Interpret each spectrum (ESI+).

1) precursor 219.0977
72.081 31 C4H10N+ loss of C4H5NO5
74.060 45 C3H8NO+ loss of C5H7NO4
84.044 40 C4H6NO+ loss of C4H9NO4
84.081 77 C5H10N+ loss of C3H5NO5
86.097 36 C5H12N+ loss of C3H3NO5
100.076 25 C5H10NO+ loss of C3H5NO4
101.060 40 C5H9O2+ loss of C3H6N2O3
118.086 24 C5H12NO2+ loss of C3H3NO3
130.050 25 C5H8NO3+ loss of C3H7NO2
130.086 41 C6H12NO2+ loss of C2H3NO3
148.061 100 C5H10NO4+ loss of C3H5NO
154.086 23
172.097 36
200.129 29
Annotation: C8H15N2O5+; most likely C8H14N2O5 as [M+H]+. No structure assigned. Class: Carboxylic acids and derivatives. Retention time: 0.3 min.
Ranked candidates for C8H14N2O5 [M+H]+: 12% Alanine glutamate, CC(N)C(=O)NC(CCC(=O)O)C(=O)O | 88% none of these

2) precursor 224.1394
55.055 25 C4H7+ loss of C7H11N3O2
72.081 29 C4H10N+ loss of C7H8N2O2
84.081 55 C5H10N+ loss of C6H8N2O2
95.060 42 C5H7N2+ loss of C6H11NO2
101.060 57 C5H9O2+ loss of C6H9N3
112.112 42 C7H14N+ loss of C4H4N2O2
124.039 63 C6H6NO2+ loss of C5H12N2
151.123 62 C9H15N2+ loss of C2H3NO2
164.071 18 C9H10NO2+ loss of C2H8N2
178.085 32
178.134 95 C10H16N3+ loss of CH2O2
206.081 20
207.113 20 C11H15N2O2+ loss of NH3
224.139 100 precursor
Annotation: C11H18N3O2+; most likely C11H17N3O2 as [M+H]+. No structure assigned. Retention time: 0.3 min.
Ranked candidates for C11H17N3O2 [M+H]+: 18% 2-(cyclopentylamino)-3-(1H-imidazol-5-yl)propanoic acid, O=C(O)C(Cc1cnc[nH]1)NC1CCCC1 | 82% none of these

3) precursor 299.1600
55.055 6 C4H7+
70.065 6 C4H8N+
83.049 4 C5H7O+
84.081 21 C5H10N+
86.097 6 C5H12N+
101.060 19 C5H9O2+ loss of C9H14N2O3
110.071 4
130.086 4 C6H12NO2+ loss of C8H11NO3
152.071 4 C8H10NO2+ loss of C6H13NO3
181.096 4 C9H13N2O2+ loss of C5H10O3
199.108 6 C9H15N2O3+ loss of C5H8O2
209.129 5 C11H17N2O2+ loss of C3H6O3
281.149 6 C14H21N2O4+ loss of H2O
299.160 100 precursor
Annotation: Tentative composition C14H23N2O5+. Retention time: 0.5 min.

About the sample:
Organism: Rattus norvegicus
Mass spectrometer: Q Exactive
Run details: setting: site MI; extract: 50% MeOH; method: C18 reverse phase, positive mode, Q Exactive; material: cecum
Study: CMI - SEED - Cecum Metabolomics
Accession: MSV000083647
